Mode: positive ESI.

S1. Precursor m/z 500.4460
s [50-100%]: 93.0704 [C7H9+]	161.1324 [C12H17+]	201.1640 [C15H21+]	236.2011 [C15H26NO+]. m [15-50%]: 91.0547 [C7H7+]	95.0859 [C7H11+]	105.0703 [C8H9+]	110.0966 [C7H12N+]	145.1012 [C11H13+]	159.1169 [C12H15+]	219.1743 [C15H23O+]	282.2794 [C18H36NO+]. w [0-15%]: 119.0859 [C9H11+]	500.4467 [C33H58NO2+ precursor].
Call: The ion is C33H58NO2+. Retention 748 s.

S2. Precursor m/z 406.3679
s [50-100%]: 93.0704 [C7H9+]	133.1013 [C10H13+]	256.2635 [C16H34NO+]. m [15-50%]: 110.0969 [C7H12N+]	142.1230 [C8H16NO+]	151.1119 [C10H15O+]	168.1384 [C10H18NO+]. w [0-15%]: 81.0706 [C6H9+]	91.0548 [C7H7+]	107.0858 [C8H11+]	125.0964 [C8H13O+]	142.1593 [C9H20N+]	150.1275 [C10H16N+]	283.2635 [C18H35O2+].
Call: The ion is C26H48NO2+. Retention 696 s.

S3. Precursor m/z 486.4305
s [50-100%]: 110.0968 [C7H12N+]	187.1482 [C14H19+]	222.1852 [C14H24NO+]. m [15-50%]: 81.0705 [C6H9+]	95.0859 [C7H11+]	98.0970 [C6H12N+]	105.0703 [C8H9+]	107.0858 [C8H11+]	131.0856 [C10H11+]	145.1013 [C11H13+]	161.1324 [C12H17+]	204.1749 [C14H22N+]	486.4308 [C32H56NO2+ precursor]. w [0-15%]: 205.1589 [C14H21O+].
Call: The ion is C32H56NO2+. Retention 735 s.

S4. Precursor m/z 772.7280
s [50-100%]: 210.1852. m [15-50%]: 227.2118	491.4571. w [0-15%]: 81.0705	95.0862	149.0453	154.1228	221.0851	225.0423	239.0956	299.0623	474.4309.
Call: Unknown. Retention 767 s.

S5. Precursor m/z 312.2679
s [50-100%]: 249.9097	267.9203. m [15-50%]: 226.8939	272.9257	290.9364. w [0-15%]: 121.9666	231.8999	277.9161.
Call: No annotation. Retention 770 s.

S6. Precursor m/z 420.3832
s [50-100%]: 138.1277 [C9H16N+]	156.1383 [C9H18NO+]. m [15-50%]: 139.1118 [C9H15O+]. w [0-15%]: 79.0547 [C6H7+]	81.0705	83.0499	93.0704 [C7H9+]	95.0858 [C7H11+]	97.0652	107.0858	121.1015 [C9H13+]	123.1168	124.1124 [C8H14N+]	156.1749 [C10H22N+].
Call: The ion is C27H50NO2+. Retention 717 s.

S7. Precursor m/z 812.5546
s [50-100%]: 313.2737. m [15-50%]: 551.5033. w [0-15%]: 81.0705 [C6H9+]	83.0862 [C6H11+]	85.1020 [C6H13+]	95.0861 [C7H11+]	97.1018 [C7H13+]	109.1016 [C8H13+]	123.1172 [C9H15+]	137.1332	191.0009	239.2369 [C16H31O+]	465.2502	539.2881.
Call: Level 3: SQDG 16:0_16:0 | C41H78O12S | [M+NH4]+. Retention 781 s.

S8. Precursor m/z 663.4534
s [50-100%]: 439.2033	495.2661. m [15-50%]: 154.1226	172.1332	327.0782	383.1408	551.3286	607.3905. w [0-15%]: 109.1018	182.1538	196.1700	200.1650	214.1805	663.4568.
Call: Not annotated. Retention 740 s.

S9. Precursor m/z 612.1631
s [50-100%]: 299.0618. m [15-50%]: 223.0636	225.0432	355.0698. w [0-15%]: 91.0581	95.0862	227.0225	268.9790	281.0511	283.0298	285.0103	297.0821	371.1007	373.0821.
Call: No confident match or formula. Retention 732 s.

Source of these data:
Source given for the study: environmental samples
MS platform: Q Exactive
Preparation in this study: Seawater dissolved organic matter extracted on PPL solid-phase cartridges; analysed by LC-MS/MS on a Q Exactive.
Sample: material: seawater dissolved organic matter (PPL extract); extract: PPL solid phase extraction; setting: coastal survey (MBHUI)
Title: Hawaii SMART and MBHUI coastal survey by LC-MS/MS
Keywords: DOM, Hawaii, Non-targeted LC-MS/MS
MassIVE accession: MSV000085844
